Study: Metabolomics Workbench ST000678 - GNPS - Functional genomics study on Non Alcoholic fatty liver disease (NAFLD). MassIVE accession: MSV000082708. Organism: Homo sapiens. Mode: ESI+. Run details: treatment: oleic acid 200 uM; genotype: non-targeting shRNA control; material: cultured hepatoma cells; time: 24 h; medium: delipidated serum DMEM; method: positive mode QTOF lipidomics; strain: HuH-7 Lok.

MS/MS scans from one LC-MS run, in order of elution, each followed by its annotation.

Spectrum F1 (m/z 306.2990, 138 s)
(57.0703, 2)
(63.0413, 2)
(85.1000, 2)
(89.0588, 30)
(99.1202, 2)
(107.0691, 100) "C4H11O3+"
(219.1791, 3)
(227.2061, 2)
(229.1526, 3)
(271.1169, 3)
(288.3533, 3)
(289.1830, 6)
(289.2725, 84) "C17H37O3+"
(306.2982, 42) "C17H40NO3+ precursor"
Ion C17H40NO3+, likely [M+NH4]+ of C17H36O3; structure open. Likely class: Organooxygen compounds.
Candidates for C17H36O3 [M+NH4]+, with the chance of each: 2-(2-tridecoxyethoxy)ethanol, CCCCCCCCCCCCCOCCOCCO 0.44 | 2-[2-(11-methyldodecoxy)ethoxy]ethanol, CC(C)CCCCCCCCCCOCCOCCO 0.03 | none of these 0.53

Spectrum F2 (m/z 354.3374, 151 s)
(81.0717, 3)
(83.0857, 4) "C6H11+"
(95.0853, 4) "C7H11+"
(97.1018, 4) "C7H13+"
(109.1035, 3)
(175.1485, 5) "C13H19+"
(193.1591, 3) "C13H21O+"
(212.1987, 9)
(228.1965, 7) "C13H26NO2+"
(301.2884, 9) "C22H37+"
(319.2997, 29) "C22H39O+"
(336.3264, 34) "C22H42NO+"
(337.3095, 23) "C22H41O2+"
(354.3351, 100) "C22H44NO2+ precursor"
The ion is C22H44NO2+.

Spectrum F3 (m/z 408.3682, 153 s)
(71.0875, 2)
(89.0607, 11)
(133.0862, 16)
(149.0229, 40)
(151.0962, 4)
(167.0338, 5)
(177.1122, 6)
(195.1224, 100) "C8H19O5+"
(251.0447, 5)
(279.1599, 4)
(391.1976, 1)
(391.2836, 25)
(391.3409, 71) "C22H47O5+"
(408.3685, 60) "C22H50NO5+ precursor"
Ion C22H50NO5+, likely [M+NH4]+ of C22H46O5; structure open. Likely class: Organooxygen compounds.
Candidates for C22H46O5 [M+NH4]+, with the chance of each: 2-[2-[2-(2-tetradecoxyethoxy)ethoxy]ethoxy]ethanol, CCCCCCCCCCCCCCOCCOCCOCCOCCO 0.50 | none of these 0.50

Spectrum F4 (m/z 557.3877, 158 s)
(122.0714, 18) "C6H8N3+"
(126.0372, 1) "C6H8NS+"
(436.3236, 25) "C26H46NO2S+"
(555.6127, 1)
(557.3849, 100) "C32H53N4O2S+ precursor"
Ion C32H53N4O2S+, likely [M]+ of C32H53N4O2S; structure open. Likely class: Diazines.
Candidates for C32H53N4O2S [M]+, with the chance of each: CCCCCCCCC=CCCCCCCCCCC(=O)OCCc1sc[n+](Cc2cnc(C)nc2N)c1C (in silico) 0.12 | CCCCCCCCC=CCCCCCCCCCC(=O)Nc1nc(C)ncc1C[n+]1csc(CCO)c1C (in silico) 0.08 | none of these 0.80

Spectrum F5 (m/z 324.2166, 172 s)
(83.0878, 2)
(95.0828, 4)
(149.0233, 55) "C8H5O3+"
(181.1006, 3)
(205.0856, 24)
(223.1043, 4)
(240.1487, 3)
(271.2408, 4)
(279.0918, 4)
(279.1591, 60) "C16H23O4+"
(282.1810, 11) "C16H26O4+•"
(289.1666, 6)
(307.2608, 17)
(324.2188, 100) "C18H30NO4+ precursor"
The ion is C18H30NO4+. Likely class: Benzene and substituted derivatives.

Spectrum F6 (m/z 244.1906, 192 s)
(55.0573, 7)
(69.0713, 5)
(81.0708, 5) "C6H9+"
(83.0851, 7) "C6H11+"
(95.0873, 6)
(97.1010, 9) "C7H13+"
(107.0840, 6)
(121.1003, 8) "C9H13+"
(163.1470, 32) "C12H19+"
(181.1579, 29) "C12H21O+"
(198.1856, 7) "C12H24NO+"
(226.1818, 15)
(227.1641, 50) "C13H23O3+"
(244.1897, 100) "C13H26NO3+ precursor"
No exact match. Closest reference: Brassylic acid, O=C(O)CCCCCCCCCCCC(=O)O ([M+H]+ 245.1747), shifted by -0.9840 (+HN -O). Formula C13H25NO3, [M+H]+. The formula is firmer than the structure.

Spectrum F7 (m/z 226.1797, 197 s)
(79.0541, 10) "C6H7+"
(81.0725, 13)
(95.0863, 13) "C7H11+"
(107.0861, 9) "C8H11+"
(121.1016, 8) "C9H13+"
(131.0847, 14) "C10H11+"
(143.1530, 9)
(147.1177, 9) "C11H15+"
(163.1461, 9)
(173.1328, 31) "C13H17+"
(191.1425, 17) "C13H19O+"
(208.1659, 16)
(209.1526, 23) "C13H21O2+"
(226.1804, 100) "C13H24NO2+ precursor"
The ion is C13H24NO2+.

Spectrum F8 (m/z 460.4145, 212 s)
(119.0853, 16) "C9H11+"
(121.1019, 11) "C9H13+"
(135.1158, 13) "C10H15+"
(149.1337, 13)
(161.1308, 11)
(175.1465, 14)
(177.1625, 19) "C13H21+"
(189.1642, 11) "C14H21+"
(229.1928, 10)
(400.2620, 14)
(407.3654, 82) "C30H47+"
(415.2120, 13)
(425.3764, 100) "C30H49O+"
(460.4152, 58) "C30H54NO2+ precursor"
Ion C30H54NO2+, likely [M+NH4]+ of C30H50O2; structure open. Likely class: Prenol lipids.
Candidates for C30H50O2 [M+NH4]+, with the chance of each: diepoxysqualene, CC(=CCCC=C(C)CCC=C(C)CCC1OC1(C)C)CCC=C(C)CCC1OC1(C)C 0.20 | CC(=CCCC=C(C)CCC1OC1(C)C)CCC=C(C)CCC=C(C)CCC1OC1(C)C 0.04 | Lup-20(29)-ene-2alpha,3beta-diol, C=C(C)C1CCC2(C)CCC3(C)C(CCC4C5(C)CC(O)C(O)C(C)(C)C5CCC43C)C12 0.03 | none of these 0.73

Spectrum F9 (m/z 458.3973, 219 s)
(88.1125, 7) "C5H14N+"
(135.1171, 6) "C10H15+"
(175.1508, 5)
(189.1623, 5) "C14H21+"
(191.1776, 4)
(213.1713, 6)
(245.1913, 6) "C17H25O+"
(324.2301, 8)
(398.2960, 5)
(405.3461, 7)
(423.3615, 51) "C30H47O+"
(441.3235, 11)
(441.3691, 24) "C30H49O2+"
(458.4004, 100) "C30H52NO2+ precursor"
The ion is C30H52NO2+.

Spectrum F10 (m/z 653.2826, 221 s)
(147.1133, 1)
(273.0363, 1)
(301.1399, 1)
(329.0877, 1)
(329.1086, 1)
(353.0062, 1)
(409.0651, 3)
(413.2520, 1)
(485.0969, 2) "C24H16F3N2O6+"
(541.1574, 13) "C28H24F3N2O6+"
(541.2041, 1)
(597.2213, 24) "C32H32F3N2O6+"
(636.3220, 3)
(653.2782, 100) "C36H40F3N2O6+ precursor"
The ion is best explained as C36H40F3N2O6+.

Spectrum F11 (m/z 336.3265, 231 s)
(55.0562, 2)
(69.0715, 3)
(81.0697, 4) "C6H9+"
(83.0876, 3)
(95.0851, 4) "C7H11+"
(109.1016, 3) "C8H13+"
(121.1011, 2) "C9H13+"
(123.1162, 3) "C9H15+"
(135.1151, 3)
(219.2066, 2)
(254.2404, 2)
(301.2879, 15) "C22H37+"
(319.2988, 47) "C22H39O+"
(336.3265, 100) "C22H42NO+ precursor"
The ion is C22H42NO+.

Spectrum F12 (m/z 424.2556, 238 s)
(57.0719, 2)
(71.0882, 3)
(78.9683, 3)
(106.9629, 2)
(108.9803, 5)
(113.1322, 2)
(136.9716, 55) "C3H5O2S2+"
(164.9666, 44) "C4H5O3S2+"
(182.9774, 79) "C4H7O4S2+"
(294.1708, 1)
(295.1016, 34) "C12H23O4S2+"
(323.2266, 1)
(407.2285, 100) "C20H39O4S2+"
(424.2529, 21) "C20H42NO4S2+ precursor"
Ion C20H42NO4S2+, likely [M+NH4]+ of C20H38O4S2; structure open.
Candidates for C20H38O4S2 [M+NH4]+, with the chance of each: CCCCC(CC)COC(=O)CSSCC(=O)OCC(CC)CCCC 0.29 | CC(C)CCCCCOC(=O)CSSCC(=O)OCCCCCC(C)C 0.14 | octyl 2-[(2-octoxy-2-oxoethyl)disulfanyl]acetate, CCCCCCCCOC(=O)CSSCC(=O)OCCCCCCCC 0.07 | CCCCC(C)CCOC(=O)CSSCC(=O)OCCC(C)CCCC 0.04 | CC(C)CCC(C)COC(=O)CSSCC(=O)OCC(C)CCC(C)C 0.03 | none of these 0.43

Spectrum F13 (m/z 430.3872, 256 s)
(156.1383, 3) "C9H18NO+"
(174.1492, 11) "C9H20NO2+"
(297.2803, 12) "C19H37O2+"
(395.3343, 1)
(395.3593, 1)
(412.3898, 1)
(413.3312, 2)
(413.3647, 3) "C25H49O4+"
(430.3892, 100) "C25H52NO4+ precursor"
Ion C25H52NO4+, likely [M+H]+ of C25H51NO4; structure open. Likely class: Fatty Acyls.
Candidates for C25H51NO4 [M+H]+, with the chance of each: CCCCCCCCCCCCCCCC(=O)OC(C)CN(CC(C)O)CC(C)O (in silico) 0.17 | none of these 0.83

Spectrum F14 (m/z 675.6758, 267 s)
(303.3042, 6) "C22H39+"
(321.3151, 13) "C22H41O+"
(338.3411, 100) "C22H44NO+"
(675.6747, 34) "C44H87N2O2+ precursor"
The ion is C44H87N2O2+. Likely class: Fatty Acyls.

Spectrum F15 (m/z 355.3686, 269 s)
(69.0716, 3)
(81.0709, 2)
(83.0862, 3)
(95.0867, 2)
(97.1015, 3)
(121.1008, 2)
(135.1166, 3)
(149.1323, 3)
(163.1490, 2)
(303.3047, 14)
(321.3156, 25)
(337.2701, 2)
(338.3419, 100) "C22H44NO+"
(355.3695, 5) "C22H47N2O+ precursor"
Ion formula probably C22H47N2O+.

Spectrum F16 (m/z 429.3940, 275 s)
(59.0638, 4)
(67.0561, 5)
(81.0702, 2)
(109.1016, 56) "C8H13+"
(127.1122, 11) "C8H15O+"
(166.9840, 2)
(180.9991, 4)
(249.0616, 2)
(267.2677, 4) "C18H35O+"
(383.3340, 3)
(393.3726, 52) "C26H49O2+"
(411.3821, 100) "C26H51O3+"
(412.3312, 5)
(412.3899, 2)
Ion C26H53O4+, likely [M+H]+ of C26H52O4; structure open. Likely class: Fatty Acyls.

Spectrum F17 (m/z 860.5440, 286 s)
(184.0723, 2)
(240.1321, 1)
(269.2280, 1)
(359.2616, 1)
(361.2727, 84) "C23H37O3+"
(385.2722, 87)
(518.4860, 1)
(536.4985, 1)
(671.5052, 4)
(802.5973, 2)
(807.4897, 2)
(825.5073, 11) "C48H74O9P+"
(843.5195, 39) "C48H76O10P+"
(860.5491, 100) "C48H79NO10P+ precursor"
Ion formula probably C48H79NO10P+.

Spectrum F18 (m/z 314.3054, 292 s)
(91.0545, 13) "C7H7+"
(92.0565, 8)
(135.1167, 4) "C10H15+"
(149.0220, 12)
(150.0263, 11)
(206.0841, 4)
(247.2425, 18) "C18H31+"
(256.1651, 4)
(265.2532, 21) "C18H33O+"
(279.2348, 10)
(297.2072, 5)
(297.2401, 7)
(297.2794, 54) "C19H37O2+"
(314.3029, 100) "C19H40NO2+ precursor"
The ion is C19H40NO2+.

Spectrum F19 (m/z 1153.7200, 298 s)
(264.2684, 6) "C18H34N+"
(274.0938, 2)
(292.0998, 3)
(502.5005, 2) "C34H64NO+"
(504.5205, 1)
(520.5104, 35)
(538.5199, 8)
(682.5631, 24) "C40H76NO7+"
(700.5715, 20) "C40H78NO8+"
(844.6276, 13)
(862.6339, 7) "C50H88NO10+"
(1135.7114, 36) "C57H103N2O20+"
(1135.7885, 2)
(1153.7198, 100) "C57H105N2O21+ precursor"
Ion C57H105N2O21+, likely [M+H]+ of C57H104N2O21; structure open. Likely class: Sphingolipids.
Candidates for C57H104N2O21 [M+H]+, with the chance of each: GM3 d18:1/16:0, CCCCCCCCCCCCCC=CC(O)C(COC1OC(CO)C(OC2OC(CO)C(O)C(OC3(C(=O)O)CC(O)C(NC(C)=O)C(C(O)C(O)CO)O3)C2O)C(O)C1O)NC(=O)CCCCCCCCCCCCCCC 0.51 | GM3 d20:1/14:0, CCCCCCCCCCCCCCCC=CC(O)C(COC1OC(CO)C(OC2OC(CO)C(O)C(OC3(C(=O)O)CC(O)C(NC(C)=O)C(C(O)C(O)CO)O3)C2O)C(O)C1O)NC(=O)CCCCCCCCCCCCC 0.05 | CCCCCCCCCCCCCC=CC(O)C(COC1OC(CO)C(O)C(OC2OC(CO)C(O)C(OC3(C(=O)O)CC(O)C(NC(C)=O)C(C(O)C(O)CO)O3)C2O)C1O)NC(=O)CCCCCCCCCCCCCCC 0.03 | none of these 0.41

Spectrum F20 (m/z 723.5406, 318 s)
(450.2984, 1)
(538.4935, 1)
(540.4725, 17) "C34H63NNaO2+"
(664.4675, 27) "C36H68NNaO6P+"
(721.2291, 1)
(723.5397, 100) "C39H77N2NaO6P+ precursor"
Ion C39H77N2NaO6P+, likely [M+Na]+ of C39H77N2O6P; structure open. Likely class: Sphingolipids.

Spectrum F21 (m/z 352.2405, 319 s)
(71.0854, 1)
(74.0973, 2) "C4H12N+"
(86.0998, 1)
(212.0818, 2) "C12H10N3O+"
(252.1104, 1)
(282.1585, 20) "C17H20N3O+"
(352.2382, 100) "C22H30N3O+ precursor"
Best structure, with high confidence: CCC(C)(C)c1cc(-n2nc3ccccc3n2)c(O)c(C(C)(C)CC)c1 (C22H29N3O, [M+H]+). Likely class: Azoles.
Candidates for C22H29N3O [M+H]+, with the chance of each: CCC(C)(C)c1cc(-n2nc3ccccc3n2)c(O)c(C(C)(C)CC)c1 0.91 | none of these 0.09

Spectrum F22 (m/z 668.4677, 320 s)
(159.0769, 1)
(210.2189, 2)
(215.1482, 2)
(223.2041, 1) "C15H27O+"
(231.0746, 1)
(269.2216, 1)
(308.1972, 14) "C14H31NO4P+"
(361.2714, 27) "C23H37O3+"
(484.2811, 3) "C25H43NO6P+"
(527.4401, 7)
(595.3192, 10)
(651.3842, 13)
(666.2986, 1)
(668.4626, 100) "C37H67NO7P+ precursor"
The ion is C37H67NO7P+. Likely class: Glycerophospholipids.

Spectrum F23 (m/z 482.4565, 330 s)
(224.2383, 3)
(236.2365, 34) "C16H30N+"
(254.2439, 3)
(264.2695, 42) "C18H34N+"
(282.2747, 4)
(282.2879, 2)
(434.4334, 3)
(446.4344, 9) "C30H56NO+"
(447.3799, 5)
(464.4477, 100) "C30H58NO2+"
(465.3739, 2)
(465.3957, 7)
(465.4577, 5)
(482.4556, 18) "C30H60NO3+ precursor"
Ion C30H60NO3+, likely [M+H]+ of C30H59NO3; structure open. Likely class: Sphingolipids.

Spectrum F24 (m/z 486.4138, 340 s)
(57.0696, 6) "C4H9+"
(71.0857, 12) "C5H11+"
(85.1032, 7)
(101.0272, 5)
(141.1663, 7)
(155.1783, 9) "C11H23+"
(169.1953, 5) "C12H25+"
(183.2077, 5)
(199.0949, 13) "C10H15O4+"
(253.2906, 35)
(353.3052, 47) "C22H41O3+"
(451.4492, 8)
(469.3882, 100) "C28H53O5+"
(486.4181, 90) "C28H56NO5+ precursor"
Ion C28H56NO5+, likely [M+NH4]+ of C28H52O5; structure open.

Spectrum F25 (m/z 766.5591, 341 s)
(184.0719, 38) "C5H15NO4P+"
(313.2740, 99) "C19H37O3+"
(339.2900, 100) "C21H39O3+"
(577.5134, 9)
(583.4485, 6)
(623.4910, 22) "C37H67O7+"
(625.5104, 48)
(708.5479, 19)
(730.5524, 6)
(730.5798, 6)
(731.5201, 18) "C40H76O9P+"
(749.5266, 67)
(752.5120, 19)
(753.5193, 6)
The ion is C40H81NO10P+. Likely class: Glycerophospholipids.

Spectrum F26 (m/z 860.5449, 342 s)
(264.2690, 11) "C18H34N+"
(518.4912, 24) "C34H64NO2+"
(536.5086, 15)
(625.5338, 8)
(675.5377, 100)
(718.5350, 11)
(757.4022, 6)
(757.4182, 5)
(778.5353, 22) "C44H77NO8P+"
(778.5596, 7) "C48H76NO7+"
(800.4617, 22) "C45H69O10P+•"
(800.5216, 7) "C46H75NO8P+"
(802.5553, 5)
(802.5997, 5)
[M+H]+ of PS 42:8, C48H78NO10P (rule-based lipid annotation). Only the total of carbons and double bonds is known.

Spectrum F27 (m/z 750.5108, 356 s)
(184.0719, 3)
(299.2469, 1)
(478.3218, 1)
(565.5237, 12) "C39H67NO+•"
(577.5039, 1)
(577.5294, 1)
(578.5180, 12)
(609.4861, 90) "C40H65O4+"
(750.5042, 100) "C42H73NO8P+ precursor"
Fragments are those of a phosphatidylethanolamine. Mass fits PE 37:6, C42H72NO8P, as [M+H]+. Sum composition; the individual chains are not resolved.

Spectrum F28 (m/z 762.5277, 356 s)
(577.5182, 100) "C37H69O4+"
(621.4849, 10) "C34H70O7P+"
(704.5804, 2)
(762.5279, 64) "C40H77NO10P+ precursor"
The ion is C40H77NO10P+. Likely class: Glycerophospholipids.

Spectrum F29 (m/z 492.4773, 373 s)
(211.2004, 1)
(224.2349, 6)
(236.2359, 58) "C16H30N+"
(252.2644, 3)
(254.2469, 7) "C16H32NO+"
(256.2660, 1)
(264.2675, 21) "C18H34N+"
(282.2805, 3) "C18H36NO+"
(363.1742, 1)
(367.3751, 1)
(462.4489, 3)
(474.4646, 7) "C32H60NO+"
(475.3056, 1)
(492.4768, 100) "C32H62NO2+ precursor"
The ion is C32H62NO2+. Likely class: Sphingolipids.

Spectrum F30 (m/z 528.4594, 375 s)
(95.0853, 1)
(135.1157, 2)
(229.1778, 12)
(257.2126, 24) "C18H27N+•"
(265.2508, 1)
(283.2264, 10) "C17H31O3+"
(285.2424, 13) "C17H33O3+"
(311.2578, 19) "C19H35O3+"
(313.2733, 4)
(339.2862, 15)
(339.3005, 5)
(493.4246, 100) "C31H57O4+"
(511.4355, 11) "C31H59O5+"
(528.4600, 31) "C31H62NO5+ precursor"
The ion is C31H62NO5+. Likely class: Glycerolipids.

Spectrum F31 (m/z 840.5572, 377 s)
(184.0729, 2)
(341.3001, 1)
(413.2969, 2)
(653.4645, 1)
(653.5431, 3)
(654.5477, 6) "C42H72NO4+"
(654.5766, 2)
(655.5566, 57)
(699.5331, 34) "C47H71O4+"
(782.5712, 15)
(840.5591, 100) "C49H79NO8P+ precursor"
Lipid: PE 44:10 (C49H78NO8P, [M+H]+). Only the total of carbons and double bonds is known.

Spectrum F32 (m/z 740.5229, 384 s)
(203.1786, 1)
(313.2744, 12) "C19H37O3+"
(330.2782, 1)
(599.5032, 100) "C39H67O4+"
(740.5219, 48) "C41H75NO8P+ precursor"
The ion is C41H75NO8P+. Likely class: Glycerophospholipids.

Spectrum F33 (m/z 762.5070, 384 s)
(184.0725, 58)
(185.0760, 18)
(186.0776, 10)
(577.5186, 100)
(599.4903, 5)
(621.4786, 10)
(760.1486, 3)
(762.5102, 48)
The ion is C41H74NNaO8P+. Likely class: Glycerophospholipids. Another ion of the same compound would help confirm this.
